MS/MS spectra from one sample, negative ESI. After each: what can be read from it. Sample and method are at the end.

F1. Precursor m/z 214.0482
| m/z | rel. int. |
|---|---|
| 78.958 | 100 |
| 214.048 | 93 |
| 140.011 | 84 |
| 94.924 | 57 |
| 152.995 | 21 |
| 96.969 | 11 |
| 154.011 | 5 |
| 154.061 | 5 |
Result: The ion is C5H13NO6P-. Class: Glycerophospholipids. Confidence 1.00. Retention time: 28 s. CE 40.
Peaks: m/z 78.958 O3P-; m/z 96.969 H2O4P-; m/z 140.011 C2H7NO4P- (C3H6O2 lost); m/z 152.995 C3H6O5P- (C2H7NO lost); m/z 214.048 precursor

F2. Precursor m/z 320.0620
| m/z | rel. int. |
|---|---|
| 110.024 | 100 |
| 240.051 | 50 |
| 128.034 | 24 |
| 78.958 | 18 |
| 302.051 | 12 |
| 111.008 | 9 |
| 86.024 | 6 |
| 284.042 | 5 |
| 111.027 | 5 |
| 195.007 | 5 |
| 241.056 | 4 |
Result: Likely formula C11H15NO10 ([M-H]-, ion C11H14NO10-). Class: Carboxylic acids and derivatives. Confidence 0.98. Retention time: 64 s. CE 40.
Peaks: m/z 86.024 C3H4NO2-; m/z 110.024 C5H4NO2-; m/z 111.008 C5H3O3-; m/z 128.034 C5H6NO3-
Chance of each structure for C11H15NO10 [M-H]-: 47% O=C(O)CCC(NC(=O)CC(O)(CC(=O)O)C(=O)O)C(=O)O; 30% O=C(O)CCC(NC(=O)C(O)(CC(=O)O)CC(=O)O)C(=O)O; 23% none of these

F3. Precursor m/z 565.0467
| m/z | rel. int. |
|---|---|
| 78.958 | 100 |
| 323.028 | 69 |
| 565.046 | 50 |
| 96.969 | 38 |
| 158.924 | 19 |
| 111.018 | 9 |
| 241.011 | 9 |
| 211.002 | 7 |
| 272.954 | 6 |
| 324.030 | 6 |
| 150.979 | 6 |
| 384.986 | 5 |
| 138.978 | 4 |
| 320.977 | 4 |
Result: [M-H]-, C15H24N2O17P2, O=c1ccn(C2OC(COP(=O)(O)OP(=O)(O)OC3OC(CO)C(O)C(O)C3O)C(O)C2O)c(=O)[nH]1, Uridine diphosphate glucose [level 2] A positional isomer or stereoisomer could give the same spectrum. Retention time: 36 s. CE 40.
Peaks: m/z 78.958 O3P-; m/z 96.969 H2O4P-; m/z 111.018 C4H3N2O2-; m/z 150.979 C3H4O5P-; m/z 320.977 C6H11O11P2-; m/z 323.028 C7H17O10P2-; m/z 384.986 C14H11O9P2-; m/z 565.046 precursor

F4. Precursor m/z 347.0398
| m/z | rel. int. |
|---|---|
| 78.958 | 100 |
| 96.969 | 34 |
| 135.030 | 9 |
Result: Putatively Inosine-5'-monophosphate (C10H13N4O8P, [M-H]-): O=P(O)(O)OCC1OC(n2cnc3c(O)ncnc32)C(O)C1O. Retention time: 44 s. CE 40.
Peaks: m/z 78.958 O3P- metaphosphate; m/z 96.969 H2O4P- dihydrogen phosphate; m/z 135.030 C5H3N4O- (*n1cnc2c(O)ncnc21)

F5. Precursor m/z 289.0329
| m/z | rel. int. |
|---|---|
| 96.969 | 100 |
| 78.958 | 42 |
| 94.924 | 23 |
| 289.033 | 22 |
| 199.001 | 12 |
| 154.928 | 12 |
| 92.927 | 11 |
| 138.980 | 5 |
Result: Likely formula C7H15O10P ([M-H]-, ion C7H14O10P-). Confidence 0.99. Retention time: 33 s. CE 40.
Peaks: m/z 78.958 O3P-; m/z 96.969 H2O4P-; m/z 138.980 C2H4O5P-; m/z 199.001 C4H8O7P- (C3H6O3 lost); m/z 289.033 precursor
Chance of each structure for C7H15O10P [M-H]-: 11% O=CC(O)C(O)C(O)C(O)C(O)COP(=O)(O)O; 6% O=P(O)(O)OCC1OC(O)(CO)C(O)C(O)C1O; 83% none of these

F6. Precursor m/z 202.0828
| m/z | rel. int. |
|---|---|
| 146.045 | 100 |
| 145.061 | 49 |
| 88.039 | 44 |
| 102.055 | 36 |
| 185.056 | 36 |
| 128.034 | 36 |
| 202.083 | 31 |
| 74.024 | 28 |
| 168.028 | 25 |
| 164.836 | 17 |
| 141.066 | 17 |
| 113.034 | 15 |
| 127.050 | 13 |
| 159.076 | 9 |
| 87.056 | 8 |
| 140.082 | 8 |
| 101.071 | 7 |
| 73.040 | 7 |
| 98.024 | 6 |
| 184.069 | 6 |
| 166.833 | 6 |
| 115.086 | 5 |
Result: Likely formula C7H13N3O4 ([M-H]-, ion C7H12N3O4-). Confidence 0.90. Retention time: 30 s. CE 40.
Peaks: m/z 73.040 C2H5N2O-; m/z 74.024 C2H4NO2-; m/z 87.056 C3H7N2O-; m/z 88.039 C3H6NO2-; m/z 98.024 C4H4NO2-; m/z 101.071 C4H9N2O-; m/z 102.055 C4H8NO2-; m/z 127.050 C5H7N2O2- (C2H5NO2 lost); m/z 128.034 C5H6NO3- (C2H6N2O lost); m/z 140.082 C6H10N3O- (CH2O3 lost); m/z 141.066 C6H9N2O2- (CH3NO2 lost); m/z 145.061 C5H9N2O3- (C2H3NO lost); m/z 146.045 C5H8NO4- (C2H4N2 lost); m/z 159.076 C6H11N2O3- (HNCO lost); m/z 185.056 C7H9N2O4- (NH3 lost); m/z 202.083 precursor

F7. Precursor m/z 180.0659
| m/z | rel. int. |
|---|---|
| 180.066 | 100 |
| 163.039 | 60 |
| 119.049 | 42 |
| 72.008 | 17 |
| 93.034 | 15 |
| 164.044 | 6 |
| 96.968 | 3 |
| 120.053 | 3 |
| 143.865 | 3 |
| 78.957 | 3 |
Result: C9H11NO3, seen as [M-H]-. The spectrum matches Tyrosine, O=C(O)C(N)Cc1ccc(O)cc1 (MSI level 2). Retention time: 62 s. CE 40.
Peaks: m/z 72.008 C2H2NO2-; m/z 93.034 C6H5O- (*c1ccc(O)cc1); m/z 119.049 C8H7O- (CH3NO2 lost); m/z 163.039 C9H7O3- (NH3 lost); m/z 180.066 precursor

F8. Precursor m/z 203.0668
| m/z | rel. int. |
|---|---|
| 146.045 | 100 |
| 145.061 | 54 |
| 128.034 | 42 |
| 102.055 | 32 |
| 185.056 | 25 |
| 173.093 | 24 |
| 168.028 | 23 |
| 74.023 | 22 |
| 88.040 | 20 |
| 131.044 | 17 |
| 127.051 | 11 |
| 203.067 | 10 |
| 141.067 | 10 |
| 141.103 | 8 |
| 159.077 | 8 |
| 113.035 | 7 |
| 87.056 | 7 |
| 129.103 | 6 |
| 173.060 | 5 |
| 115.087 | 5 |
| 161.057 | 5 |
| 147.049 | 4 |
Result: Likely formula C7H12N2O5 ([M-H]-, ion C7H11N2O5-). Confidence 0.94. Retention time: 31 s. CE 40.
Peaks: m/z 74.023 C2H4NO2-; m/z 87.056 C3H7N2O-; m/z 88.040 C3H6NO2-; m/z 102.055 C4H8NO2-; m/z 113.035 C4H5N2O2- (C3H6O3 lost); m/z 115.087 C5H11N2O- (C2O4 lost); m/z 127.051 C5H7N2O2- (C2H4O3 lost); m/z 128.034 C5H6NO3- (C2H5NO2 lost); m/z 131.044 C4H7N2O3- (C3H4O2 lost); m/z 141.067 C6H9N2O2- (CH2O3 lost); m/z 145.061 C5H9N2O3- (C2H2O2 lost); m/z 146.045 C5H8NO4- (C2H3NO lost); m/z 159.077 C6H11N2O3- (CO2 lost); m/z 161.057 C5H9N2O4- (C2H2O lost); m/z 185.056 C7H9N2O4- (H2O lost); m/z 203.067 precursor
Chance of each structure for C7H12N2O5 [M-H]-: 49% glycyl-glutamate, NCC(=O)NC(CCC(=O)O)C(=O)O; 51% none of these

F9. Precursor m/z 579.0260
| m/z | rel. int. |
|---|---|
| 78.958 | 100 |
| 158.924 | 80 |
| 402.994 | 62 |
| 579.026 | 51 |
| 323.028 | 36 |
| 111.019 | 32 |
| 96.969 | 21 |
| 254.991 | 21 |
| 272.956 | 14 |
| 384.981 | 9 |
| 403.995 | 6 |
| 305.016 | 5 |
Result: The ion is C15H21N2O18P2-. Confidence 0.99. Retention time: 44 s. CE 40.
Peaks: m/z 78.958 O3P-; m/z 96.969 H2O4P-; m/z 111.019 C4H3N2O2-; m/z 272.956 C5H7O9P2-; m/z 305.016 C9H10N2O8P-; m/z 323.028 C7H17O10P2-; m/z 384.981 C9H11N2O11P2-; m/z 579.026 precursor

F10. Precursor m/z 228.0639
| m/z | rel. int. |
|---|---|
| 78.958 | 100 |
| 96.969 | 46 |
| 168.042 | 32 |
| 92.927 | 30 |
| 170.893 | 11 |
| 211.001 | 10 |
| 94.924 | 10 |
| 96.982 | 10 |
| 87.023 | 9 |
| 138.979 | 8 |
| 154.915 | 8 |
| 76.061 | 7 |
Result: The ion is C6H15NO6P-. Confidence 1.00. Retention time: 60 s. CE 40.
Peaks: m/z 78.958 O3P-; m/z 96.969 H2O4P-; m/z 138.979 C2H4O5P- (C4H11NO lost); m/z 168.042 C4H11NO4P- (C2H4O2 lost)

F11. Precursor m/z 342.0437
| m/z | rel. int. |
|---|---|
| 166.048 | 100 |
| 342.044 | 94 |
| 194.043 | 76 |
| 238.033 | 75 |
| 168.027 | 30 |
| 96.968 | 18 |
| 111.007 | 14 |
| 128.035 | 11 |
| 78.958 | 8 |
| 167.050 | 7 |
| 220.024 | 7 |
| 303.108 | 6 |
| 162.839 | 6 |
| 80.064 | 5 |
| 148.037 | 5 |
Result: Likely formula C11H15NO10 ([M+Na-2H]-, ion C11H13NNaO10-). Class: Carboxylic acids and derivatives. Another ion of the same compound would help confirm this. Confidence 0.93. Retention time: 63 s. CE 40.
Peaks: m/z 111.007 C5H3O3-; m/z 128.035 C5H6NO3-; m/z 148.037 C6H7NNaO2-; m/z 166.048 C6H9NNaO3-; m/z 168.027 C5H7NNaO4-; m/z 194.043 C7H9NNaO4-; m/z 220.024 C10H6NO5-; m/z 238.033 C8H9NNaO6-; m/z 342.044 precursor

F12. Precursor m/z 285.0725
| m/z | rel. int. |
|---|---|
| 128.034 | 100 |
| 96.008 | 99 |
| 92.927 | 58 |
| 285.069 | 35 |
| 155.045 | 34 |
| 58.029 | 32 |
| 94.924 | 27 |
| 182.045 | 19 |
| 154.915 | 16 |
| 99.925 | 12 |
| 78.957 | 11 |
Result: Likely formula C11H14N2O7 ([M-H]-, ion C11H13N2O7-). Class: Carboxylic acids and derivatives. Confidence 0.99. Retention time: 65 s. CE 40.
Peaks: m/z 58.029 C2H4NO-; m/z 96.008 C4H2NO2-; m/z 128.034 C5H6NO3-; m/z 155.045 C6H7N2O3-; m/z 182.045 C8H8NO4-; m/z 285.069 precursor
Chance of each structure for C11H14N2O7 [M-H]-: 10% CC(=O)NC1CC(=O)N(C(CCC(=O)O)C(=O)O)C1=O (in silico); 90% none of these

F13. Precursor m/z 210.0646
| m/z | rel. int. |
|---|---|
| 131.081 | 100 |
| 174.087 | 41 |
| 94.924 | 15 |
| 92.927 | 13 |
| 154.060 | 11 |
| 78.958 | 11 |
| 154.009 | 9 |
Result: Citrulline, NC(=O)NCCCC(N)C(=O)O; C6H13N3O3, [M+Cl]-. No standard was run. Confidence 0.98. Retention time: 30 s. CE 40.
Peaks: m/z 78.958 CClO2-; m/z 131.081 C5H11N2O2- (*NCCCC(N)C(=O)O); m/z 174.087 C6H12N3O3- (HCl lost)
Chance of each structure for C6H13N3O3 [M+Cl]-: 98% Citrulline, NC(=O)NCCCC(N)C(=O)O; 2% none of these

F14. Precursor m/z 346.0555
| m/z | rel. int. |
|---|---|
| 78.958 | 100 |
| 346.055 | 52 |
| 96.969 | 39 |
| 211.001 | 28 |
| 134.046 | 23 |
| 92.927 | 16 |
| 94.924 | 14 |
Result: The ion is C10H13N5O7P-. Confidence 1.00. Retention time: 32 s. CE 40.
Peaks: m/z 78.958 O3P-; m/z 96.969 H2O4P-; m/z 134.046 C5H4N5-; m/z 346.055 precursor

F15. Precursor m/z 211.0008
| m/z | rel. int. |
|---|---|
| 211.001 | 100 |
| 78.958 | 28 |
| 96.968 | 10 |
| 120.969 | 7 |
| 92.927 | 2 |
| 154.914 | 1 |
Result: Likely formula C5H9O7P ([M-H]-, ion C5H8O7P-). Confidence 0.99. Retention time: 81 s. CE 40.
Peaks: m/z 78.958 O3P-; m/z 96.968 H2O4P-; m/z 120.969 C2H2O4P- (C3H6O3 lost); m/z 211.001 precursor
Chance of each structure for C5H9O7P [M-H]-: 23% O=P1(O)OC2OCC(O)C(O)C2O1; 16% O=P1(O)OC2OC(CO)C(O)C2O1; 61% none of these

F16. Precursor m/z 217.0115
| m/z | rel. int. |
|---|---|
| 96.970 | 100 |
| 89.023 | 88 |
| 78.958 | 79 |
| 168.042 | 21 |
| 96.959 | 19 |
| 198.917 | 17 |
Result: The ion is C4H10O8P-. Confidence 0.99. Retention time: 40 s. CE 40.
Peaks: m/z 78.958 O3P-; m/z 89.023 C3H5O3-; m/z 96.970 H2O4P-

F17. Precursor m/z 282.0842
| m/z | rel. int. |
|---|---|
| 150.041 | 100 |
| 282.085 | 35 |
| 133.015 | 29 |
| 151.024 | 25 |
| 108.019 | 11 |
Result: Guanosine, C10H13N5O5, [M-H]-, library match (level 2). SMILES c1nc2c(=O)nc(N)[nH]c2n1C1OC(CO)C(O)C1O. Retention time: 81 s. CE 40.
Peaks: m/z 108.019 C4H2N3O-; m/z 150.041 C5H4N5O- (*n1cnc2c(=O)nc(N)[nH]c21); m/z 282.085 precursor

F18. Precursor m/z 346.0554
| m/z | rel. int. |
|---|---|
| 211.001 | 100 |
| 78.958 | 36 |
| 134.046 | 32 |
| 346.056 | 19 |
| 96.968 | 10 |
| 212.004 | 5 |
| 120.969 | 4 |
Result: Neutral formula C10H14N5O7P ([M-H]-); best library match 3'-AMP, SMILES Nc1ncnc2c1ncn2C1OC(CO)C(OP(=O)(O)O)C1O. Retention time: 81 s. CE 40.
Peaks: m/z 78.958 O3P- metaphosphate; m/z 96.968 H2O4P- dihydrogen phosphate; m/z 120.969 C2H2O4P-; m/z 134.046 C5H4N5- deprotonated adenine; m/z 346.056 precursor

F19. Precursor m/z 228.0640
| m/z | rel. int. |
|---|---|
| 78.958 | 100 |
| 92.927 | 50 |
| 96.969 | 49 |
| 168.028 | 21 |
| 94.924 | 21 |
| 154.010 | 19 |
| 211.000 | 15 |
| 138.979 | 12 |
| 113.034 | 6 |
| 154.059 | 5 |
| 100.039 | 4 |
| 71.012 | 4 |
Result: Likely formula C6H16NO6P ([M-H]-, ion C6H15NO6P-). Class: Organic phosphoric acids and derivatives. Confidence 0.90. Retention time: 28 s. CE 40.
Peaks: m/z 71.012 C3H3O2-; m/z 78.958 O3P-; m/z 96.969 H2O4P-; m/z 100.039 C4H6NO2-; m/z 138.979 C2H4O5P- (C4H11NO lost)
Chance of each structure for C6H16NO6P [M-H]-: 11% CCNCC(O)C(O)COP(=O)(O)O (in silico); 6% O=P(O)(O)OCC(O)CNCCCO; 3% CC(CO)NCC(O)COP(=O)(O)O (in silico); 80% none of these

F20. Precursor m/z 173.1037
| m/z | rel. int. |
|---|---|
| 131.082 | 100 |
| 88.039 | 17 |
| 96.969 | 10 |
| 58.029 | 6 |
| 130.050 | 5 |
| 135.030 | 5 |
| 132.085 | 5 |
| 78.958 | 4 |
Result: Likely formula C6H14N4O2 ([M-H]-, ion C6H13N4O2-). Confidence 0.96. Retention time: 31 s. CE 40.
Peaks: m/z 58.029 C2H4NO-; m/z 88.039 C3H6NO2- (C3H7N3 lost); m/z 131.082 C5H11N2O2- (CH2N2 lost)
Chance of each structure for C6H14N4O2 [M-H]-: 17% Arginine, NC(N)=NCCCC(N)C(=O)O; 3% 3-amino-5-(diaminomethylideneamino)pentanoic acid, N=C(N)NCCC(N)CC(=O)O; 80% none of these

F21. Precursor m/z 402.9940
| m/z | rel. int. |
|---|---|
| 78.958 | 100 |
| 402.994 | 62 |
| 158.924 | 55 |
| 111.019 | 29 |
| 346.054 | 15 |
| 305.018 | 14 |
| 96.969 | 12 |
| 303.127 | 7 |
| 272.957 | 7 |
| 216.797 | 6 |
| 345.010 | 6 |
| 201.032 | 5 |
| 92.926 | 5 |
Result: The ion is C9H13N2O12P2-. Confidence 1.00. Retention time: 41 s. CE 40.
Peaks: m/z 78.958 O3P-; m/z 96.969 H2O4P-; m/z 111.019 C4H3N2O2-; m/z 402.994 precursor

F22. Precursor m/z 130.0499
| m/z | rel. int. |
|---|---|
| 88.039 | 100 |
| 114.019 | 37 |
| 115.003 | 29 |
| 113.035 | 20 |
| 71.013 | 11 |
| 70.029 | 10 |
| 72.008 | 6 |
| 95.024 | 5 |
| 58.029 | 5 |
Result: The ion is C5H8NO3-. Confidence 0.91. Retention time: 35 s. CE 40.
Peaks: m/z 58.029 C2H4NO- (C3H4O2 lost); m/z 70.029 C3H4NO- (C2H4O2 lost); m/z 71.013 C3H3O2- (C2H5NO lost); m/z 72.008 C2H2NO2- (C3H6O lost); m/z 88.039 C3H6NO2- (C2H2O lost); m/z 114.019 C4H4NO3- (CH4 lost)

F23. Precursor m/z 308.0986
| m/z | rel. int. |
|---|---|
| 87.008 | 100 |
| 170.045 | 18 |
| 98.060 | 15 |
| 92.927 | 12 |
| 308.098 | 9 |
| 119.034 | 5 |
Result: Level 2: N-acetylneuraminate | C11H19NO9 | [M-H]- | CC(=O)NC1C(O)CC(O)(C(=O)O)OC1C(O)C(O)CO Alternative with the same formula: Aceneuramic acid (CC(=O)NC(C(O)CC(=O)C(=O)O)C(O)C(O)C(O)CO). Retention time: 30 s. CE 40.
Peaks: m/z 87.008 C3H3O3-; m/z 98.060 C5H8NO-; m/z 119.034 C4H7O4-; m/z 170.045 C7H8NO4-; m/z 308.098 precursor

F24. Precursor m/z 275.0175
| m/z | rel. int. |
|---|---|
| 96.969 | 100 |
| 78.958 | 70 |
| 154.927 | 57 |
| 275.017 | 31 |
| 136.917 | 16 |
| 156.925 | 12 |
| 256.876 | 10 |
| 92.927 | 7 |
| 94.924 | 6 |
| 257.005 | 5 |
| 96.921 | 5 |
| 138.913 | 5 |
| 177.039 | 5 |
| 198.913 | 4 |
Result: The ion is C6H12O10P-. Confidence 1.00. Retention time: 34 s. CE 40.
Peaks: m/z 78.958 O3P-; m/z 96.969 H2O4P-; m/z 177.039 C6H9O6- (H3PO4 lost); m/z 257.005 C6H10O9P- (H2O lost); m/z 275.017 precursor

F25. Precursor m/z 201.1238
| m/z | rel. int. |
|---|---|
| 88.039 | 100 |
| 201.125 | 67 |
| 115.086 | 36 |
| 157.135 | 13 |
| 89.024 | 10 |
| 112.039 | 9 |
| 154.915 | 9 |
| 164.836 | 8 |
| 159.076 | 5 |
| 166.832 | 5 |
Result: Likely formula C9H18N2O3 ([M-H]-, ion C9H17N2O3-). Confidence 0.93. Retention time: 82 s. CE 40.
Peaks: m/z 88.039 C3H6NO2-; m/z 89.024 C3H5O3-; m/z 112.039 C5H6NO2- (C4H11NO lost); m/z 115.086 C5H11N2O- (C4H6O2 lost); m/z 159.076 C6H11N2O3- (C3H6 lost); m/z 201.125 precursor
Chance of each structure for C9H18N2O3 [M-H]-: 17% 2-[2-(propan-2-ylamino)propanoylamino]propanoic acid, CC(C)NC(C)C(=O)NC(C)C(=O)O; 15% Leu-ala, CC(C)CC(N)C(=O)NC(C)C(=O)O; 6% H-ile-ala-oh, CCC(C)C(N)C(=O)NC(C)C(=O)O; 5% 2-[2-(propylamino)propanoylamino]propanoic acid, CCCNC(C)C(=O)NC(C)C(=O)O; 57% none of these

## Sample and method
Source: Homo sapiens
Acquired on: Thermo Q Exactive HF-X Orbitrap
Material: gastric cancer cells
Strain: SNU-668 Erastin-resistant
Genotype: ESRP1 knockdown (shRNA)
Method: negative ion mode
Run details: treatment: Knockout; chromatography: Reversed phase; ACQUITY UPLC HSS T3 (100 x 2.1 mm, 1.8 µm)
Dataset: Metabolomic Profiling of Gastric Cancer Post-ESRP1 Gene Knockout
